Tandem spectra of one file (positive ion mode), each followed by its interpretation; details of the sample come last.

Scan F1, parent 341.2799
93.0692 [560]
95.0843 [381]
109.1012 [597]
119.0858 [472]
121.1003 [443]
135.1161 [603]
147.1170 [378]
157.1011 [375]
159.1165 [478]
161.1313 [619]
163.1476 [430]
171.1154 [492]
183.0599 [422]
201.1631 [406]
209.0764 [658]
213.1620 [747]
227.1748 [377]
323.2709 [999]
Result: Ion formula C24H37O+; adduct and structure open. Confidence 0.99. Elutes at 442 s.
Annotated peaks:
93.0692 = C7H9+
95.0843 = C7H11+
109.1012 = C8H13+
119.0858 = C9H11+
121.1003 = C9H13+
135.1161 = C10H15+
147.1170 = C11H15+
157.1011 = C12H13+
159.1165 = C12H15+
161.1313 = C12H17+
163.1476 = C12H19+
171.1154 = C13H15+
201.1631 = C15H21+
213.1620 = C16H21+
323.2709 = C24H35+

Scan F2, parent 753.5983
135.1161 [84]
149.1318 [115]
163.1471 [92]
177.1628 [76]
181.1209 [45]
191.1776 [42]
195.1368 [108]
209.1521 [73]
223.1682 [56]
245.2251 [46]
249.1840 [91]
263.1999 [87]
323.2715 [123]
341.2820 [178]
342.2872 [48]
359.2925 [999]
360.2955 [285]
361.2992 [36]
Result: Ion formula C48H81O6+; adduct and structure open. Class: Steroids and steroid derivatives. Confidence 1.00. Elutes at 443 s.
Annotated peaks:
135.1161 = C10H15+
149.1318 = C11H17+
163.1471 = C12H19+
177.1628 = C13H21+
181.1209 = C11H17O2+
191.1776 = C14H23+
195.1368 = C12H19O2+
209.1521 = C13H21O2+
223.1682 = C14H23O2+
245.2251 = C18H29+
249.1840 = C16H25O2+
263.1999 = C17H27O2+
323.2715 = C24H35+
341.2820 = C24H37O+
359.2925 = C24H39O2+

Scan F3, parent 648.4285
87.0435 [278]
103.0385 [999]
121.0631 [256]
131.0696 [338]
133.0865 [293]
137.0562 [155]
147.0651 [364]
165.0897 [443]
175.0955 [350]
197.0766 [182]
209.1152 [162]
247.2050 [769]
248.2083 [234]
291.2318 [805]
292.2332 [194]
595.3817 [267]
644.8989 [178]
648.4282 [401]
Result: C33H62NO11+; most likely C33H58O11 as [M+NH4]+. No structure assigned. Confidence 0.95. Elutes at 453 s.
Annotated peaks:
87.0435 = C4H7O2+
103.0385 = C4H7O3+
121.0631 = C8H9O+
131.0696 = C6H11O3+
133.0865 = C6H13O3+
147.0651 = C6H11O4+
165.0897 = C10H13O2+
175.0955 = C8H15O4+
209.1152 = C12H17O3+
247.2050 = C17H27O+
291.2318 = C19H31O2+
595.3817 = C33H55O9+
648.4282 = C33H62NO11+ (precursor)
Possible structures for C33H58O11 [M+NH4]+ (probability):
CCCCCCCCCc1ccc(OCCOCCOCCOCCOCCOCCOCCOCCOCC(=O)O)cc1 (in silico) (17%)
CCC(C)CCC(CC)c1ccc(OCCOCCOCCOCCOCCOCCOCCOCCOCC(=O)O)cc1 (7%)
something else (76%)

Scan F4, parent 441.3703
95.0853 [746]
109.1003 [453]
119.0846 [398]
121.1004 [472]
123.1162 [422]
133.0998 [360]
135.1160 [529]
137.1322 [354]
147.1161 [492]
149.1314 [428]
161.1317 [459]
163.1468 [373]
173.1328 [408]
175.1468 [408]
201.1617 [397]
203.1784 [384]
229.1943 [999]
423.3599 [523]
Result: Ion formula C30H49O2+; adduct and structure open. Class: Prenol lipids. Confidence 1.00. Elutes at 453 s.
Annotated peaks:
95.0853 = C7H11+
109.1003 = C8H13+
119.0846 = C9H11+
121.1004 = C9H13+
123.1162 = C9H15+
133.0998 = C10H13+
135.1160 = C10H15+
137.1322 = C10H17+
147.1161 = C11H15+
149.1314 = C11H17+
161.1317 = C12H17+
163.1468 = C12H19+
173.1328 = C13H17+
175.1468 = C13H19+
201.1617 = C15H21+
203.1784 = C15H23+
229.1943 = C17H25+
423.3599 = C30H47O+

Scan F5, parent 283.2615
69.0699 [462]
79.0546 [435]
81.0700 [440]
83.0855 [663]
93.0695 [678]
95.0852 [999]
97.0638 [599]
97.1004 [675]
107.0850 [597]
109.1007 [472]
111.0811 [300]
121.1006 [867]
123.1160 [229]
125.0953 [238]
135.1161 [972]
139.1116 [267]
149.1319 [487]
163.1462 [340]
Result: Ion formula C18H35O2+; adduct and structure open. Class: Fatty Acyls. Confidence 1.00. Elutes at 454 s.
Annotated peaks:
69.0699 = C5H9+
79.0546 = C6H7+
81.0700 = C6H9+
83.0855 = C6H11+
93.0695 = C7H9+
95.0852 = C7H11+
97.0638 = C6H9O+
97.1004 = C7H13+
107.0850 = C8H11+
109.1007 = C8H13+
111.0811 = C7H11O+
121.1006 = C9H13+
123.1160 = C9H15+
125.0953 = C8H13O+
135.1161 = C10H15+
139.1116 = C9H15O+
149.1319 = C11H17+

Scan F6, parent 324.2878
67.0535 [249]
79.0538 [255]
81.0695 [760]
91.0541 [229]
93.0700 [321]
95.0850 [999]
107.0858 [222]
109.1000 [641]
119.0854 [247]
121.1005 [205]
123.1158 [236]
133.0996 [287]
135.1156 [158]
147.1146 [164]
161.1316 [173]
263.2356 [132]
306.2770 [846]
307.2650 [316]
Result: Ion formula C20H38NO2+; adduct and structure open. Confidence 1.00. Elutes at 456 s.
Annotated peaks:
67.0535 = C5H7+
79.0538 = C6H7+
81.0695 = C6H9+
91.0541 = C7H7+
93.0700 = C7H9+
95.0850 = C7H11+
107.0858 = C8H11+
109.1000 = C8H13+
119.0854 = C9H11+
121.1005 = C9H13+
123.1158 = C9H15+
133.0996 = C10H13+
135.1156 = C10H15+
147.1146 = C11H15+
161.1316 = C12H17+
263.2356 = C18H31O+
306.2770 = C20H36NO+
307.2650 = C20H35O2+

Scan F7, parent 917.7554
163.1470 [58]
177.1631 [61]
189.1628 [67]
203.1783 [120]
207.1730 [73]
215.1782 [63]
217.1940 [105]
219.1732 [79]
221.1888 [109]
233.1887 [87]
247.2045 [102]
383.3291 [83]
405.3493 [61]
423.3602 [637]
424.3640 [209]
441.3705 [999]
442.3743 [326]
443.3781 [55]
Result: Ion formula C60H101O6+; adduct and structure open. Class: Prenol lipids. Confidence 0.97. Elutes at 463 s.
Annotated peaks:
163.1470 = C12H19+
177.1631 = C13H21+
189.1628 = C14H21+
203.1783 = C15H23+
207.1730 = C14H23O+
215.1782 = C16H23+
217.1940 = C16H25+
219.1732 = C15H23O+
221.1888 = C15H25O+
233.1887 = C16H25O+
247.2045 = C17H27O+
383.3291 = C27H43O+
405.3493 = C30H45+
423.3602 = C30H47O+
441.3705 = C30H49O2+

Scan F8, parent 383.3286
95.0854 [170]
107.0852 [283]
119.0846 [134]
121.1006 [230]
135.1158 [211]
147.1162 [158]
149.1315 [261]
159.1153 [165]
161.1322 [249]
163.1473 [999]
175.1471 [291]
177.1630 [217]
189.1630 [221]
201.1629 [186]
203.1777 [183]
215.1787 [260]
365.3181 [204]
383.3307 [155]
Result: Ion formula C27H43O+; adduct and structure open. Class: Steroids and steroid derivatives. Confidence 1.00. Elutes at 463 s.
Annotated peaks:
95.0854 = C7H11+
107.0852 = C8H11+
119.0846 = C9H11+
121.1006 = C9H13+
135.1158 = C10H15+
147.1162 = C11H15+
149.1315 = C11H17+
159.1153 = C12H15+
161.1322 = C12H17+
163.1473 = C12H19+
175.1471 = C13H19+
177.1630 = C13H21+
189.1630 = C14H21+
201.1629 = C15H21+
203.1777 = C15H23+
215.1787 = C16H23+
365.3181 = C27H41+
383.3307 = C27H43O+ (precursor)

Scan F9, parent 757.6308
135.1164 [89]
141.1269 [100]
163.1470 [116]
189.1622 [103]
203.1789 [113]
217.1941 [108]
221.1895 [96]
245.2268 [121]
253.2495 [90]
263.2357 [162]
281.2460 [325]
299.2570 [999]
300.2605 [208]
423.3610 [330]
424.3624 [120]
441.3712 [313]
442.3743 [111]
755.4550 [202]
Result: Ion formula C48H85O6+; adduct and structure open. Confidence 0.92. Elutes at 466 s.
Annotated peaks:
135.1164 = C10H15+
141.1269 = C9H17O+
163.1470 = C12H19+
189.1622 = C14H21+
203.1789 = C15H23+
217.1941 = C16H25+
221.1895 = C15H25O+
245.2268 = C18H29+
253.2495 = C17H33O+
263.2357 = C18H31O+
281.2460 = C18H33O2+
299.2570 = C18H35O3+
423.3610 = C30H47O+
441.3712 = C30H49O2+

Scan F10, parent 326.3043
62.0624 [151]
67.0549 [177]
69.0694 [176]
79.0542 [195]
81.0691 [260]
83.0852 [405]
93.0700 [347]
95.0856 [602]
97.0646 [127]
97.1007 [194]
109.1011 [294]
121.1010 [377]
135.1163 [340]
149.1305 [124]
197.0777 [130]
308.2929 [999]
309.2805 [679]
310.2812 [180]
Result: Lipid NAE 18:1 (C20H39NO2, [M+H]+); chains and positions are not fixed. Confidence 0.95. Elutes at 485 s.
Annotated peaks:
67.0549 = C5H7+
69.0694 = C5H9+
79.0542 = C6H7+
81.0691 = C6H9+
83.0852 = C6H11+
93.0700 = C7H9+
95.0856 = C7H11+
97.0646 = C6H9O+
97.1007 = C7H13+
109.1011 = C8H13+
121.1010 = C9H13+
135.1163 = C10H15+
149.1305 = C11H17+
308.2929 = C20H38NO+
309.2805 = C20H37O2+

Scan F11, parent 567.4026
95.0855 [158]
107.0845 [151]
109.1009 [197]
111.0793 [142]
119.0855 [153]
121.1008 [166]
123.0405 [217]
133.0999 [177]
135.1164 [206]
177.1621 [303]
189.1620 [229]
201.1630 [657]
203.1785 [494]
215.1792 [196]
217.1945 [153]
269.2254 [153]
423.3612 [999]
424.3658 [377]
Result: Ion formula C36H55O5+; adduct and structure open. Class: Prenol lipids. Confidence 1.00. Elutes at 491 s.
Annotated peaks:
95.0855 = C7H11+
107.0845 = C8H11+
109.1009 = C8H13+
111.0793 = C7H11O+
119.0855 = C9H11+
121.1008 = C9H13+
133.0999 = C10H13+
135.1164 = C10H15+
177.1621 = C13H21+
189.1620 = C14H21+
201.1630 = C15H21+
203.1785 = C15H23+
215.1792 = C16H23+
217.1945 = C16H25+
269.2254 = C20H29+
423.3612 = C30H47O+

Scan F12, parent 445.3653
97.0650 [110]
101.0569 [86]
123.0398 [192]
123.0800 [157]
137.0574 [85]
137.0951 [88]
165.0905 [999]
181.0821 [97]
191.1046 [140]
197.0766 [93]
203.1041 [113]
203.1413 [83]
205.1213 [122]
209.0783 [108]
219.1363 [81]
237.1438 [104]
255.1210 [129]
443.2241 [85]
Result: Ion formula C29H49O3+; adduct and structure open. Class: Prenol lipids. Confidence 0.90. Elutes at 519 s.
Annotated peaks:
97.0650 = C6H9O+
137.0951 = C9H13O+
165.0905 = C10H13O2+
191.1046 = C12H15O2+
203.1041 = C13H15O2+
203.1413 = C14H19O+
205.1213 = C13H17O2+
219.1363 = C14H19O2+

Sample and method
Organism: Homo sapiens
MS platform: maXis
This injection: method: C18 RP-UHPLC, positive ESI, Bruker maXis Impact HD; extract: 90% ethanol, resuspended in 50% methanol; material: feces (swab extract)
Dataset: feeding study
MassIVE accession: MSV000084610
